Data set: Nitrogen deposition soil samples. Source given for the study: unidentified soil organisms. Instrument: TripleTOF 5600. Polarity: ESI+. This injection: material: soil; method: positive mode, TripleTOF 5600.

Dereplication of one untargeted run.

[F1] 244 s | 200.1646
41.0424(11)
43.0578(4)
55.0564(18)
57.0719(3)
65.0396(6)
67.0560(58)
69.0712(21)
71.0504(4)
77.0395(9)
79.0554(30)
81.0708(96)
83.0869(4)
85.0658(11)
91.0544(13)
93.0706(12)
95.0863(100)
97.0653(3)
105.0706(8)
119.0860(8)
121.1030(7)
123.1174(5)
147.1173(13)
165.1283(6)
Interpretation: Composition C11H22NO2+; not identified further. (p = 0.98).
Peaks:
- 165.1283 C11H17O+ loss of H2O + NH3
- 147.1173 C11H15+ loss of 2 H2O + NH3
- 123.1174 C9H15+ loss of C2H7NO2
- 121.1030 C9H13+ loss of C2H9NO2
- 119.0860 C9H11+ loss of C2H11NO2
- 105.0706 C8H9+ loss of C3H13NO2
- 95.0863 C7H11+ loss of C4H11NO2
- 93.0706 C7H9+ loss of C4H13NO2
- 91.0544 C7H7+ loss of C4H15NO2
- 85.0658 C5H9O+ loss of C6H13NO
- 83.0869 C6H11+ loss of C5H11NO2
- 81.0708 C6H9+ loss of C5H13NO2
- 79.0554 C6H7+ loss of C5H15NO2
- 77.0395 C6H5+ loss of C5H17NO2
- 71.0504 C4H7O+ loss of C7H15NO
- 69.0712 C5H9+ loss of C6H13NO2
- 65.0396 C5H5+ loss of C6H17NO2

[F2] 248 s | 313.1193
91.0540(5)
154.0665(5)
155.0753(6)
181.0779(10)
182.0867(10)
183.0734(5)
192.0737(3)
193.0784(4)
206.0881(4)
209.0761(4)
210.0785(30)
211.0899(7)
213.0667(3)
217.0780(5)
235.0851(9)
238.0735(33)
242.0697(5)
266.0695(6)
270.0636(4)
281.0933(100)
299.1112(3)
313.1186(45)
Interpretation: C17H17N2O4+; most likely C17H16N2O4 as [M+H]+. No structure assigned. (p = 0.92).
Peaks:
- 313.1186 C17H17N2O4+ precursor
- 281.0933 C16H13N2O3+ loss of CH4O
- 217.0780 C15H9N2+ loss of C2H8O4
- 181.0779 C12H9N2+ loss of C5H8O4
- 154.0665 C11H8N+ loss of C6H9NO4
- 91.0540 C7H7+

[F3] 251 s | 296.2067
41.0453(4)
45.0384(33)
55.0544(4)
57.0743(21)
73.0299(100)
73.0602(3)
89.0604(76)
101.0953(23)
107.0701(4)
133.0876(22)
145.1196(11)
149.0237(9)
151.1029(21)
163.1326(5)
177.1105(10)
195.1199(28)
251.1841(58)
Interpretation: C13H30NO6+; most likely C13H26O6 as [M+NH4]+. No structure assigned. (p = 0.92).
Peaks:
- 251.1841 C12H27O5+ loss of CH3NO
- 163.1326 C8H19O3+ loss of C5H11NO3
- 133.0876 C6H13O3+ loss of C7H17NO3
- 101.0953 C6H13O+ loss of C7H17NO5
- 89.0604 C4H9O2+
- 73.0299 C3H5O2+
- 55.0544 C4H7+
Ranked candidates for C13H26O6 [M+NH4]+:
- CCCCOCCOCCOCCOCCOC=O (in silico), p=0.22
- other, p=0.78

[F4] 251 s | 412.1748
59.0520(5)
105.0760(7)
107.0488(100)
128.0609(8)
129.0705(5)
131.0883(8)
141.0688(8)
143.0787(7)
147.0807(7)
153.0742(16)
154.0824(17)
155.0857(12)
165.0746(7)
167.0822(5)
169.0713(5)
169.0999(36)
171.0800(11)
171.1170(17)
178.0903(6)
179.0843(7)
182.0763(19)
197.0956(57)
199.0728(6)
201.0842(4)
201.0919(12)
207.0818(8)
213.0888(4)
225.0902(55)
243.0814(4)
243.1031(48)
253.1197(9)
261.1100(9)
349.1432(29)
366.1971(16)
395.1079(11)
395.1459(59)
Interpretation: C23H26NO6+; most likely C23H22O6 as [M+NH4]+. No structure assigned. (p = 0.92).
Peaks:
- 349.1432 C22H21O4+ loss of CH5NO2
- 243.1031 C15H15O3+ loss of C8H11NO3
- 225.0902 C15H13O2+ loss of C8H13NO4
- 207.0818 C15H11O+
- 201.0919 C13H13O2+
- 197.0956 C14H13O+
- 179.0843 C14H11+
- 171.1170 C13H15+
- 171.0800 C12H11O+
- 169.0713 C5H13O6+
- 165.0746 C6H13O5+
- 155.0857 C12H11+
- 147.0807 C10H11O+
- 141.0688 C11H9+
- 129.0705 C10H9+
- 107.0488 C7H7O+
Ranked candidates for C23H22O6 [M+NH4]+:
- C=C1C(=O)OC2C3C(C)=CC(=O)C3=C(C)CC(OC(=O)Cc3ccc(O)cc3)C12, p=0.11
- C=C1C(=O)OC2C1CCC(C)=C1C(=O)C=C(COC(=O)Cc3ccc(O)cc3)C12 (in silico), p=0.03
- C=C1CC(OC(=O)Cc2ccc(O)cc2)C2C(=C)C(=O)OC2C2C(=C)C(=O)CC12 (in silico), p=0.03
- other, p=0.83

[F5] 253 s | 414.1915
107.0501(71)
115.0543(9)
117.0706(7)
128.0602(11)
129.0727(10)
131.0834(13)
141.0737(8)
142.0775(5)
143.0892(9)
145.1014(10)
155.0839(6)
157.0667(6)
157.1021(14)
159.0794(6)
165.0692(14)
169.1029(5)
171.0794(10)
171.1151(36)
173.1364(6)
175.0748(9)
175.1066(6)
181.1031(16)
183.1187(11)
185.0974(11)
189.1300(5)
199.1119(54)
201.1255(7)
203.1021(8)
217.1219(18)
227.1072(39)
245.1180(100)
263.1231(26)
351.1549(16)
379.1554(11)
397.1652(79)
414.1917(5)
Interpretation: C23H28NO6+; most likely C23H24O6 as [M+NH4]+. No structure assigned. Class: Prenol lipids. (p = 0.97).
Peaks:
- 414.1917 C23H28NO6+ precursor
- 397.1652 C23H25O6+ loss of NH3
- 379.1554 C23H23O5+ loss of H2O + NH3
- 245.1180 C15H17O3+ loss of C8H11NO3
- 227.1072 C15H15O2+ loss of C8H13NO4
- 217.1219 C14H17O2+ loss of C9H11NO4
- 199.1119 C14H15O+
- 185.0974 C13H13O+
- 183.1187 C14H15+
- 181.1031 C14H13+
- 175.0748 C11H11O2+
- 171.0794 C12H11O+
- 169.1029 C13H13+
- 165.0692 C13H9+
- 159.0794 C11H11O+
- 157.1021 C12H13+
- 157.0667 C11H9O+
- 145.1014 C11H13+
- 117.0706 C9H9+
- 115.0543 C9H7+
- 107.0501 C7H7O+

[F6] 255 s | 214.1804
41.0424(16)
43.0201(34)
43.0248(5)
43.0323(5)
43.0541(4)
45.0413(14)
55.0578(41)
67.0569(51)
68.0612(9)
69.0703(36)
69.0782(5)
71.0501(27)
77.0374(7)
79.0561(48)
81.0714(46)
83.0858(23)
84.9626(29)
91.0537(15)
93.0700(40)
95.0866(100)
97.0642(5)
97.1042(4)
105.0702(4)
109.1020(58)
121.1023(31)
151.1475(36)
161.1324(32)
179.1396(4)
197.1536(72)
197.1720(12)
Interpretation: Composition C12H24NO2+; not identified further. (p = 1.00).
Peaks:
- 197.1536 C12H21O2+ loss of NH3
- 161.1324 C12H17+ loss of 2 H2O + NH3
- 151.1475 C11H19+ loss of CH5NO2
- 121.1023 C9H13+ loss of C3H11NO2
- 109.1020 C8H13+ loss of C4H11NO2
- 105.0702 C8H9+ loss of C4H15NO2
- 97.0642 C6H9O+ loss of C6H15NO
- 95.0866 C7H11+ loss of C5H13NO2
- 93.0700 C7H9+ loss of C5H15NO2
- 91.0537 C7H7+ loss of C5H17NO2
- 83.0858 C6H11+ loss of C6H13NO2
- 81.0714 C6H9+ loss of C6H15NO2
- 77.0374 C6H5+ loss of C6H19NO2
- 71.0501 C4H7O+ loss of C8H17NO
- 69.0703 C5H9+ loss of C7H15NO2

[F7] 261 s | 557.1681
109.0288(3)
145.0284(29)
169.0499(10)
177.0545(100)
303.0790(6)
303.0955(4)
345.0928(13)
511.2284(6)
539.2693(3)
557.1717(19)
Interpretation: Composition C28H29O12+; not identified further. Class: Cinnamic acids and derivatives. (p = 0.91).
Peaks:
- 557.1717 C28H29O12+ precursor
- 345.0928 C25H13O2+
- 177.0545 C10H9O3+
- 169.0499 C8H9O4+
- 145.0284 C9H5O2+

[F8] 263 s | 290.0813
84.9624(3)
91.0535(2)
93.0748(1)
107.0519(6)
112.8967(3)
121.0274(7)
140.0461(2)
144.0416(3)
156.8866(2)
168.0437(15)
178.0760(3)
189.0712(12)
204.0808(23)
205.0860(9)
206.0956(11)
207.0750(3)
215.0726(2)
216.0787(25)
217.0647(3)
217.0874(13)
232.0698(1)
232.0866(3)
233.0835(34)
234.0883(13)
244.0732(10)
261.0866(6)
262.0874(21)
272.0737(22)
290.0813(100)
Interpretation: C18H12NO3+; most likely C18H11NO3 as [M+H]+. No structure assigned. (p = 0.94).
Peaks:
- 290.0813 C18H12NO3+ precursor
- 272.0737 C18H10NO2+ loss of H2O
- 262.0874 C17H12NO2+ loss of CO
- 217.0647 C16H9O+ loss of C2H3NO2
- 206.0956 C15H12N+ loss of C3O3
- 204.0808 C15H10N+ loss of C3H2O3
- 189.0712 C15H9+ loss of C3H3NO3
- 168.0437 C11H6NO+ loss of C7H6O2
- 121.0274 C7H5O2+ loss of C11H7NO
Ranked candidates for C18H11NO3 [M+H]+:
- O=C1C(=O)c2c([nH]c3ccccc23)C1=Cc1ccc(O)cc1, p=0.22
- 6-hydroxy-4-(1H-indol-3-yl)naphthalene-1,2-dione, O=C1C=C(c2c[nH]c3ccccc23)c2cc(O)ccc2C1=O, p=0.03
- other, p=0.75

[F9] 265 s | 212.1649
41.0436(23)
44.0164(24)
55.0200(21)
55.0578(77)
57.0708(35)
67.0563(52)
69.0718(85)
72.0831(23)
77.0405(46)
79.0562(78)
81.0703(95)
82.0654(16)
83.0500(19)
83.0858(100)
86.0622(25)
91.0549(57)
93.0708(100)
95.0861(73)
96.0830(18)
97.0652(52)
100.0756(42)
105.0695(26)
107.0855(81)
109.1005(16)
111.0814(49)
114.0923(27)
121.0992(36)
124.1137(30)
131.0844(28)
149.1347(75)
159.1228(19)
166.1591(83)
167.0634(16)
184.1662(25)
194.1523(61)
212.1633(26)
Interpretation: Level 3: related to the [M+H-H2O]+ ion of Dodecanedioic acid, O=C(O)CCCCCCCCCCC(=O)O, with +HN -O (-0.9840 Da). Ion formula C12H22NO2+. The link is tentative.
Peaks:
- 212.1633 C12H22NO2+ precursor
- 166.1591 C11H20N+ loss of CH2O2
- 131.0844 C10H11+ loss of C2H11NO2
- 124.1137 C8H14N+ loss of C4H8O2
- 114.0923 C6H12NO+ loss of C6H10O
- 111.0814 C7H11O+ loss of C5H11NO
- 109.1005 C8H13+ loss of C4H9NO2
- 107.0855 C8H11+ loss of C4H11NO2
- 105.0695 C8H9+ loss of C4H13NO2
- 97.0652 C6H9O+ loss of C6H13NO
- 95.0861 C7H11+ loss of C5H11NO2
- 93.0708 C7H9+ loss of C5H13NO2
- 91.0549 C7H7+ loss of C5H15NO2
- 83.0858 C6H11+ loss of C6H11NO2
- 83.0500 C5H7O+ loss of C7H15NO
- 82.0654 C5H8N+ loss of C7H14O2
- 81.0703 C6H9+ loss of C6H13NO2
- 57.0708 C4H9+ loss of C8H13NO2

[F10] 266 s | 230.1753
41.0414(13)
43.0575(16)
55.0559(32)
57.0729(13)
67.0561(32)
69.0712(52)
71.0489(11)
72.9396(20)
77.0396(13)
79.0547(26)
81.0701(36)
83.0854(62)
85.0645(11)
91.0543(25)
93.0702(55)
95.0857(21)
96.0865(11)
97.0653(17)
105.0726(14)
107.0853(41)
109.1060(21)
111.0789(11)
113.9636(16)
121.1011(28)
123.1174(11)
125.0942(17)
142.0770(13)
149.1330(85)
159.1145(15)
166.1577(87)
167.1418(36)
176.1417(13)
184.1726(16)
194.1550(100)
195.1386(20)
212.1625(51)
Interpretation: C12H24NO3+; most likely C12H23NO3 as [M+H]+. No structure assigned. Class: Fatty Acyls. (p = 0.98).
Peaks:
- 195.1386 C12H19O2+ loss of H2O + NH3
- 194.1550 C12H20NO+ loss of 2 H2O
- 167.1418 C11H19O+ loss of CH5NO2
- 149.1330 C11H17+ loss of CH7NO3
- 123.1174 C9H15+ loss of C3H9NO3
- 121.1011 C9H13+ loss of C3H11NO3
- 107.0853 C8H11+ loss of C4H13NO3
- 97.0653 C6H9O+ loss of C6H15NO2
- 95.0857 C7H11+ loss of C5H13NO3
- 93.0702 C7H9+ loss of C5H15NO3
- 91.0543 C7H7+ loss of C5H17NO3
- 85.0645 C5H9O+ loss of C7H15NO2
- 83.0854 C6H11+ loss of C6H13NO3
- 81.0701 C6H9+ loss of C6H15NO3
- 79.0547 C6H7+ loss of C6H17NO3
- 77.0396 C6H5+ loss of C6H19NO3
- 71.0489 C4H7O+ loss of C8H17NO2
- 69.0712 C5H9+ loss of C7H15NO3
- 55.0559 C4H7+ loss of C8H17NO3
Ranked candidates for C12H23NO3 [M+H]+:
- 12-amino-12-oxododecanoic acid, NC(=O)CCCCCCCCCCC(=O)O (in silico), p=0.20
- other, p=0.80

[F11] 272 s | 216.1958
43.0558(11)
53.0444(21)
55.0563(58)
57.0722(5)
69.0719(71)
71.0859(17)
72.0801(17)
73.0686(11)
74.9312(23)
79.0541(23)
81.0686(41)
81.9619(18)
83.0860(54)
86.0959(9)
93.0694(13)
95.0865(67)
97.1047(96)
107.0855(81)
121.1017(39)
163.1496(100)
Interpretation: Composition C12H26NO2+; not identified further. (p = 0.99).
Peaks:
- 163.1496 C12H19+ loss of 2 H2O + NH3
- 121.1017 C9H13+ loss of C3H13NO2
- 107.0855 C8H11+ loss of C4H15NO2
- 95.0865 C7H11+ loss of C5H15NO2
- 93.0694 C7H9+ loss of C5H17NO2
- 86.0959 C5H12N+ loss of C7H14O2
- 83.0860 C6H11+ loss of C6H15NO2
- 81.0686 C6H9+ loss of C6H17NO2
- 79.0541 C6H7+ loss of C6H19NO2
- 72.0801 C4H10N+ loss of C8H16O2
- 71.0859 C5H11+ loss of C7H15NO2
- 43.0558 C3H7+ loss of C9H19NO2

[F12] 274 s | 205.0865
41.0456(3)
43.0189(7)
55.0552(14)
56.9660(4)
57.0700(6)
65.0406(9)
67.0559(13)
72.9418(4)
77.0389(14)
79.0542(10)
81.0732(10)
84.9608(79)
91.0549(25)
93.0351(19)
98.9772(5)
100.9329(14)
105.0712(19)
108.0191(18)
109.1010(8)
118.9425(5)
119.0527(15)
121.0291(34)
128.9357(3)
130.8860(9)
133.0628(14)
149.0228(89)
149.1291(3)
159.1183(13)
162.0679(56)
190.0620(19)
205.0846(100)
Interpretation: Composition C12H13O3+; not identified further. (p = 0.98).
Peaks:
- 205.0846 C12H13O3+ precursor
- 149.0228 C8H5O3+ loss of C4H8
- 121.0291 C7H5O2+ loss of C5H8O
- 105.0712 C8H9+ loss of C4H4O3
- 93.0351 C6H5O+ loss of C6H8O2
- 91.0549 C7H7+ loss of C5H6O3
- 79.0542 C6H7+ loss of C6H6O3
- 77.0389 C6H5+ loss of C6H8O3
- 67.0559 C5H7+ loss of C7H6O3
- 57.0700 C4H9+ loss of C8H4O3
- 55.0552 C4H7+ loss of C8H6O3
- 43.0189 C2H3O+ loss of C10H10O2

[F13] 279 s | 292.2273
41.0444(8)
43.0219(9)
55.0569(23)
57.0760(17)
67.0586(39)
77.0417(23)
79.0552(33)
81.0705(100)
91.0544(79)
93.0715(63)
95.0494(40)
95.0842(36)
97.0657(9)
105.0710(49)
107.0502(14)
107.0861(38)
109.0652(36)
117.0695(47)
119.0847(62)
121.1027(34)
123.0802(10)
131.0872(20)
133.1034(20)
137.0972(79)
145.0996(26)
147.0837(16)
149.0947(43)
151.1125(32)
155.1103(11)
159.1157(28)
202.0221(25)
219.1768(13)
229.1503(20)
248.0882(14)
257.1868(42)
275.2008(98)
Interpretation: Composition C18H30NO2+; not identified further. (p = 0.99).
Peaks:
- 275.2008 C18H27O2+ loss of NH3
- 219.1768 C15H23O+ loss of C3H7NO
- 159.1157 C12H15+ loss of C6H15NO2
- 151.1125 C10H15O+ loss of C8H15NO
- 137.0972 C9H13O+ loss of C9H17NO
- 131.0872 C10H11+ loss of C8H19NO2
- 123.0802 C8H11O+ loss of C10H19NO
- 121.1027 C9H13+ loss of C9H17NO2
- 119.0847 C9H11+ loss of C9H19NO2
- 117.0695 C9H9+ loss of C9H21NO2
- 109.0652 C7H9O+ loss of C11H21NO
- 107.0861 C8H11+ loss of C10H19NO2
- 107.0502 C7H7O+ loss of C11H23NO
- 105.0710 C8H9+ loss of C10H21NO2
- 97.0657 C6H9O+ loss of C12H21NO
- 95.0842 C7H11+ loss of C11H19NO2
- 95.0494 C6H7O+ loss of C12H23NO
- 93.0715 C7H9+ loss of C11H21NO2
- 91.0544 C7H7+
- 81.0705 C6H9+
- 79.0552 C6H7+

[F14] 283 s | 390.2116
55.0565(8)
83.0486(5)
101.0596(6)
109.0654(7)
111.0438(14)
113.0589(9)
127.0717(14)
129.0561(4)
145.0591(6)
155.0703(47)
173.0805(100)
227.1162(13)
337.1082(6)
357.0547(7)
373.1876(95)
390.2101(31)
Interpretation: C18H32NO8+; most likely C18H28O8 as [M+NH4]+. No structure assigned. Class: Carboxylic acids and derivatives. (p = 0.97).
Peaks:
- 390.2101 C18H32NO8+ precursor
- 373.1876 C18H29O8+ loss of NH3
- 173.0805 C8H13O4+
- 155.0703 C8H11O3+
- 113.0589 C6H9O2+
- 111.0438 C6H7O2+
- 109.0654 C7H9O+
- 101.0596 C5H9O2+
- 83.0486 C5H7O+
Ranked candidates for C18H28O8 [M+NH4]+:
- O=C1CCCCC(=O)OCCOC(=O)CCCCC(=O)OCCCCO1 (in silico), p=0.11
- other, p=0.89

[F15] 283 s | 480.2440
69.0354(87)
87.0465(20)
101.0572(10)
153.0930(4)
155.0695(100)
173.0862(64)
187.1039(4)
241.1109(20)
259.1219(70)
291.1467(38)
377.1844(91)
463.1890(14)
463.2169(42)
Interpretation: Composition C21H38NO11+; not identified further. Class: Carboxylic acids and derivatives. (p = 0.99).
Peaks:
- 463.2169 C21H35O11+ loss of NH3
- 291.1467 C13H23O7+ loss of C8H15NO4
- 155.0695 C8H11O3+

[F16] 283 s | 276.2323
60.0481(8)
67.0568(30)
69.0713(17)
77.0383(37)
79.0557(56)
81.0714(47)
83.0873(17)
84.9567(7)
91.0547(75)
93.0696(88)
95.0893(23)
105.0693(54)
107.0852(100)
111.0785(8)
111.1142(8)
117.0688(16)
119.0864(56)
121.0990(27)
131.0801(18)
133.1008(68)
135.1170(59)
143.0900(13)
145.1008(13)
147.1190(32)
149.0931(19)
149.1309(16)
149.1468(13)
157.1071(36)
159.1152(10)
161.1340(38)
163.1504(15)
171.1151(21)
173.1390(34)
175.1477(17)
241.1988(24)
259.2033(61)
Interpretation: Composition C18H30NO+; not identified further. (p = 0.99).
Peaks:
- 175.1477 C13H19+ loss of C5H11NO
- 161.1340 C12H17+ loss of C6H13NO
- 145.1008 C11H13+ loss of C7H17NO
- 135.1170 C10H15+ loss of C8H15NO
- 133.1008 C10H13+ loss of C8H17NO
- 119.0864 C9H11+ loss of C9H19NO
- 117.0688 C9H9+ loss of C9H21NO
- 107.0852 C8H11+ loss of C10H19NO
- 105.0693 C8H9+ loss of C10H21NO
- 93.0696 C7H9+ loss of C11H21NO
- 91.0547 C7H7+ loss of C11H23NO
- 81.0714 C6H9+ loss of C12H21NO
- 79.0557 C6H7+ loss of C12H23NO
- 77.0383 C6H5+ loss of C12H25NO
- 69.0713 C5H9+

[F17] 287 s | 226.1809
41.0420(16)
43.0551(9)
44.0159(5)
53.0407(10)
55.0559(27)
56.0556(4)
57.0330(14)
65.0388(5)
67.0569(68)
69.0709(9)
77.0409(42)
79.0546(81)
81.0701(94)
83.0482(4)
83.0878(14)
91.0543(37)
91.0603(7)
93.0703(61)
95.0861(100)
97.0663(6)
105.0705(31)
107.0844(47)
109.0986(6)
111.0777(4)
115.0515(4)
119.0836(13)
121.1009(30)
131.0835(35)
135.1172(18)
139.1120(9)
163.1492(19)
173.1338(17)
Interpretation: Composition C13H24NO2+; not identified further. (p = 1.00).
Peaks:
- 173.1338 C13H17+ loss of 2 H2O + NH3
- 163.1492 C12H19+ loss of CH5NO2
- 139.1120 C9H15O+ loss of C4H9NO
- 135.1172 C10H15+ loss of C3H9NO2
- 121.1009 C9H13+ loss of C4H11NO2
- 107.0844 C8H11+ loss of C5H13NO2
- 105.0705 C8H9+ loss of C5H15NO2
- 97.0663 C6H9O+ loss of C7H15NO
- 95.0861 C7H11+ loss of C6H13NO2
- 93.0703 C7H9+ loss of C6H15NO2
- 91.0543 C7H7+ loss of C6H17NO2
- 81.0701 C6H9+ loss of C7H15NO2
- 79.0546 C6H7+ loss of C7H17NO2
- 69.0709 C5H9+ loss of C8H15NO2
- 65.0388 C5H5+ loss of C8H19NO2
- 57.0330 C3H5O+ loss of C10H19NO
- 55.0559 C4H7+ loss of C9H17NO2
- 43.0551 C3H7+ loss of C10H17NO2

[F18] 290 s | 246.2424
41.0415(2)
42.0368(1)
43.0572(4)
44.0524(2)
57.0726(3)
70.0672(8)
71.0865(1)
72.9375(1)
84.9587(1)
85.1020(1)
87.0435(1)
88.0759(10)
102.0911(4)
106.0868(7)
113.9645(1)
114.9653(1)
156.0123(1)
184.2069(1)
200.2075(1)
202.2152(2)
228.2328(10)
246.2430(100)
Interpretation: Composition C14H32NO2+; not identified further. (p = 1.00).
Peaks:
- 246.2430 C14H32NO2+ precursor
- 228.2328 C14H30NO+ loss of H2O
- 202.2152 C12H28NO+ loss of C2H4O
- 184.2069 C12H26N+ loss of C2H6O2
- 87.0435 C4H7O2+ loss of C10H25N
- 85.1020 C6H13+ loss of C8H19NO2
- 71.0865 C5H11+ loss of C9H21NO2
